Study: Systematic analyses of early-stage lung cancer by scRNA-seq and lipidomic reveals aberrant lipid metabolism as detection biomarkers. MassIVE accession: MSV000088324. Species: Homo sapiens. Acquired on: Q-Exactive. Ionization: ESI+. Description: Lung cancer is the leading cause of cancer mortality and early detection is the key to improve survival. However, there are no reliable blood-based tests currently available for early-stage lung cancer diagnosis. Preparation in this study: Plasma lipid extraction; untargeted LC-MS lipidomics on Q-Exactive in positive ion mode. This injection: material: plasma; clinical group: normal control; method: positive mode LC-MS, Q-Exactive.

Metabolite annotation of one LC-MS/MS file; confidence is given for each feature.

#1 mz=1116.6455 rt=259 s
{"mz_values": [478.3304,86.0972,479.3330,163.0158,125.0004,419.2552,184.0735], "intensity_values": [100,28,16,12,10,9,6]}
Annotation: Not annotated.

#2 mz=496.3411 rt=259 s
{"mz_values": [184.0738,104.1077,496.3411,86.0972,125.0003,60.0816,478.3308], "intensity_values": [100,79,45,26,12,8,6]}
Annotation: Fragments are those of a lysophosphatidylcholine. Mass fits LPC 16:0, C24H50NO7P, as [M+H]+. The spectrum gives chain length, not branching or attachment site.
Peak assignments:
  m/z 60.0816 C3H10N+
  m/z 86.0972 C5H12N+
  m/z 104.1077 C5H14NO+
  m/z 125.0003 C2H6O4P+
  m/z 478.3308 C24H49NO6P+
  m/z 496.3411 C24H51NO7P+ precursor

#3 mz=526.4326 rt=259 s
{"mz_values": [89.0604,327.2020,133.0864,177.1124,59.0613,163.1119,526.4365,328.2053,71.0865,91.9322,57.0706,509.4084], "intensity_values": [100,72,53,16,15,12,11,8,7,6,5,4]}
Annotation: Likely formula C27H56O8 ([M+NH4]+, ion C27H60NO8+). Likely class: Organooxygen compounds. (p = 0.96).
Peak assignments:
  m/z 57.0706 C4H9+
  m/z 71.0865 C5H11+
  m/z 163.1119 C11H15O+
  m/z 327.2020 C14H31O8+
  m/z 509.4084 C27H57O8+
  m/z 526.4365 C27H60NO8+ precursor
Candidates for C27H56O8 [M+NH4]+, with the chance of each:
  0.19 CCCCCCCCCCCCCOCCOCCOCCOCCOCCOCCOCCO
  0.10 CCCCCCCCCCCC(C)OCCOCCOCCOCCOCCOCCOCCO (in silico)
  0.71 none of these

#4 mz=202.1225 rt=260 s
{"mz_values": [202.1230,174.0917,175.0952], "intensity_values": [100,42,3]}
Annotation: Composition C13H16NO+; not identified further. Likely class: Quinolines and derivatives. (p = 1.00).
Peak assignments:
  m/z 174.0917 C11H12NO+
  m/z 202.1230 C13H16NO+ precursor

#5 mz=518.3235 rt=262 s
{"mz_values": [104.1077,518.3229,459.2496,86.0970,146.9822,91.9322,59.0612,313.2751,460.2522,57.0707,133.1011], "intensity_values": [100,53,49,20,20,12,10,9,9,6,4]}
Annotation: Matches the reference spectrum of LPC 16:0: C24H50NO7P, ion [M+Na]+. Belongs to lysophosphatidylcholine.
Peak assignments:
  m/z 57.0707 C4H9+
  m/z 86.0970 C5H12N+
  m/z 104.1077 C5H14NO+
  m/z 146.9822 C2H5NaO4P+
  m/z 313.2751 C19H37O3+
  m/z 459.2496 C21H41NaO7P+
  m/z 518.3229 C24H50NNaO7P+ precursor

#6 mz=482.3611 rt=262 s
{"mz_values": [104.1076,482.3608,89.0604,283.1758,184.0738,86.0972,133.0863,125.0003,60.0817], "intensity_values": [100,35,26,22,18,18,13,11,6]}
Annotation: Level 3: C24H52NO6P | [M+H]+ | LPC O-16:0 or isomer. Belongs to ether lysophosphatidylcholine.
Peak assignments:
  m/z 60.0817 C3H10N+
  m/z 86.0972 C5H12N+
  m/z 104.1076 C5H14NO+
  m/z 125.0003 C2H6O4P+
  m/z 482.3608 C24H53NO6P+ precursor

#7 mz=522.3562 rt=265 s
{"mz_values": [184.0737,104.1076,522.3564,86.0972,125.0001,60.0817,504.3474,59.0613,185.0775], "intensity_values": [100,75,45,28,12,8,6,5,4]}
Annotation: Lipid: LPC 18:1 (C26H52NO7P, [M+H]+). The chain is known only by its carbons and double bonds.
Peak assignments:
  m/z 60.0817 C3H10N+
  m/z 86.0972 C5H12N+
  m/z 104.1076 C5H14NO+
  m/z 125.0001 C2H6O4P+
  m/z 504.3474 C26H51NO6P+
  m/z 522.3564 C26H53NO7P+ precursor

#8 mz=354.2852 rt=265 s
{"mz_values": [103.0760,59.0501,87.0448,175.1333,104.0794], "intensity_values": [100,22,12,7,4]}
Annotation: Likely formula C17H36O6 ([M+NH4]+, ion C17H40NO6+). Likely class: Organooxygen compounds. (p = 0.95).
Peak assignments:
  m/z 59.0501 C3H7O+
  m/z 87.0448 C4H7O2+
  m/z 103.0760 C5H11O2+
  m/z 175.1333 C9H19O3+
Candidates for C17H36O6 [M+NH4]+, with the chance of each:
  0.42 CCCCOCCOCCOCOCCOCCOCCCC
  0.58 none of these

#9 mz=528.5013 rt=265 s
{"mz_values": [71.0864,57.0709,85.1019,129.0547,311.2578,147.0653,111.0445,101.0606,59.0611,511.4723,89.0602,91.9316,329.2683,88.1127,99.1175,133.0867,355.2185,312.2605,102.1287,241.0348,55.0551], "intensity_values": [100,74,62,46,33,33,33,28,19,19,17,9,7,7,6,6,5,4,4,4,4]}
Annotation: Likely formula C32H62O4 ([M+NH4]+, ion C32H66NO4+). Likely class: Fatty Acyls. (p = 0.99).
Peak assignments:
  m/z 55.0551 C4H7+
  m/z 57.0709 C4H9+
  m/z 71.0864 C5H11+
  m/z 85.1019 C6H13+
  m/z 99.1175 C7H15+
  m/z 101.0606 C5H9O2+
  m/z 111.0445 C6H7O2+
  m/z 129.0547 C6H9O3+
  m/z 147.0653 C6H11O4+
  m/z 329.2683 C19H37O4+
  m/z 511.4723 C32H63O4+
Candidates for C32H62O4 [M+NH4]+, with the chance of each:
  0.23 bis(11-methyldodecyl) hexanedioate, CC(C)CCCCCCCCCCOC(=O)CCCCC(=O)OCCCCCCCCCCC(C)C
  0.06 ditridecyl hexanedioate, CCCCCCCCCCCCCOC(=O)CCCCC(=O)OCCCCCCCCCCCCC
  0.05 bis(3-butylnonyl) hexanedioate, CCCCCCC(CCCC)CCOC(=O)CCCCC(=O)OCCC(CCCC)CCCCCC
  0.66 none of these

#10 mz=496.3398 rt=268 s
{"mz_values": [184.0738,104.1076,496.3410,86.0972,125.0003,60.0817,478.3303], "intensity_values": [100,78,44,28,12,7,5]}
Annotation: lysophosphatidylcholine; LPC 16:0; C24H50NO7P; [M+H]+.
Peak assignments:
  m/z 60.0817 C3H10N+
  m/z 86.0972 C5H12N+
  m/z 104.1076 C5H14NO+
  m/z 125.0003 C2H6O4P+
  m/z 478.3303 C24H49NO6P+
  m/z 496.3410 C24H51NO7P+ precursor

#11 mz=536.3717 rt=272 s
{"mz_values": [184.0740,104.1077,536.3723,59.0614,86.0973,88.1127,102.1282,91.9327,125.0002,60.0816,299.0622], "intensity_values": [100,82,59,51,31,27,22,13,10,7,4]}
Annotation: Level 3: LPC 19:1 | C27H54NO7P | [M+H]+. Double-bond position and branching are not determined.
Peak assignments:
  m/z 60.0816 C3H10N+
  m/z 86.0973 C5H12N+
  m/z 88.1127 C5H14N+
  m/z 102.1282 C6H16N+
  m/z 104.1077 C5H14NO+
  m/z 125.0002 C2H6O4P+
  m/z 536.3723 C27H55NO7P+ precursor

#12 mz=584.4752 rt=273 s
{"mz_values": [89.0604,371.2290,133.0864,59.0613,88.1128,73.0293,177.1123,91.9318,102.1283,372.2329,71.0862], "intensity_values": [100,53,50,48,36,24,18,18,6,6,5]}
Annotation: Composition C30H66NO9+; not identified further. Likely class: Organooxygen compounds. (p = 0.97).
Peak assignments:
  m/z 71.0862 C5H11+
  m/z 73.0293 C3H5O2+
  m/z 89.0604 C4H9O2+
  m/z 133.0864 C6H13O3+
  m/z 177.1123 C8H17O4+
  m/z 371.2290 C16H35O9+

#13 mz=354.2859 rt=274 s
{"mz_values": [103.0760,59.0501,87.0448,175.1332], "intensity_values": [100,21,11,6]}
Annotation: Likely formula C17H36O6 ([M+NH4]+, ion C17H40NO6+). Likely class: Organooxygen compounds. (p = 0.95).
Peak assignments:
  m/z 59.0501 C3H7O+
  m/z 87.0448 C4H7O2+
  m/z 103.0760 C5H11O2+
  m/z 175.1332 C9H19O3+
Candidates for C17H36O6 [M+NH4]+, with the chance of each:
  0.42 CCCCOCCOCCOCOCCOCCOCCCC
  0.58 none of these

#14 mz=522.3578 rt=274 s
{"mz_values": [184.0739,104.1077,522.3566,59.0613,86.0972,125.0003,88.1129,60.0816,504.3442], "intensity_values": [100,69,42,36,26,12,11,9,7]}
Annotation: Lipid: LPC 18:1 (C26H52NO7P, [M+H]+).
Peak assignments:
  m/z 60.0816 C3H10N+
  m/z 86.0972 C5H12N+
  m/z 88.1129 C5H14N+
  m/z 104.1077 C5H14NO+
  m/z 125.0003 C2H6O4P+
  m/z 504.3442 C26H51NO6P+
  m/z 522.3566 C26H53NO7P+ precursor

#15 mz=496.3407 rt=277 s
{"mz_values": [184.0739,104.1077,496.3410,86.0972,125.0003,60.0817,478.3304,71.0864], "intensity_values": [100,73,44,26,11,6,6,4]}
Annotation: [M+H]+ of LPC 16:0, C24H50NO7P (rule-based lipid annotation).
Peak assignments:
  m/z 60.0817 C3H10N+
  m/z 71.0864 C5H11+
  m/z 86.0972 C5H12N+
  m/z 104.1077 C5H14NO+
  m/z 125.0003 C2H6O4P+
  m/z 478.3304 C24H49NO6P+
  m/z 496.3410 C24H51NO7P+ precursor

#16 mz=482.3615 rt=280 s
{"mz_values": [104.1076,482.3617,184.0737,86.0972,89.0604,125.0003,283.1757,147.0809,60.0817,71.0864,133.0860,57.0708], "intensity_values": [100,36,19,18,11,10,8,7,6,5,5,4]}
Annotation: Lipid LPC O-16:0 (C24H52NO6P, [M+H]+), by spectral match. Branching and the place of the chain on the backbone are not determined. (ether lysophosphatidylcholine).
Peak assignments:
  m/z 57.0708 C4H9+
  m/z 60.0817 C3H10N+
  m/z 71.0864 C5H11+
  m/z 86.0972 C5H12N+
  m/z 104.1076 C5H14NO+
  m/z 125.0003 C2H6O4P+
  m/z 482.3617 C24H53NO6P+ precursor

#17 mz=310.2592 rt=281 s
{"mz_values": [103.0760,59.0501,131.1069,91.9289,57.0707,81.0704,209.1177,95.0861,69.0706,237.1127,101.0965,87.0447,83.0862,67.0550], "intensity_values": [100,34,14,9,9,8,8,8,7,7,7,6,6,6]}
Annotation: Likely formula C15H32O5 ([M+NH4]+, ion C15H36NO5+). Likely class: Organooxygen compounds. (p = 0.95).
Peak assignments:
  m/z 57.0707 C4H9+
  m/z 59.0501 C3H7O+
  m/z 67.0550 C5H7+
  m/z 69.0706 C5H9+
  m/z 81.0704 C6H9+
  m/z 83.0862 C6H11+
  m/z 87.0447 C4H7O2+
  m/z 95.0861 C7H11+
  m/z 101.0965 C6H13O+
  m/z 103.0760 C5H11O2+
  m/z 131.1069 C7H15O2+
Candidates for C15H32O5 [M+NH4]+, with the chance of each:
  0.19 CCCCOCCOCCOCOCCOCCCC (in silico)
  0.81 none of these

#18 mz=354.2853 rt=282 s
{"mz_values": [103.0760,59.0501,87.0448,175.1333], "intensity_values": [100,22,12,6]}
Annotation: Likely formula C17H36O6 ([M+NH4]+, ion C17H40NO6+). Likely class: Organooxygen compounds. (p = 0.95).
Peak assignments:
  m/z 59.0501 C3H7O+
  m/z 87.0448 C4H7O2+
  m/z 103.0760 C5H11O2+
  m/z 175.1333 C9H19O3+
Candidates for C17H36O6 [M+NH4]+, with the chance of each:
  0.42 CCCCOCCOCCOCOCCOCCOCCCC
  0.58 none of these
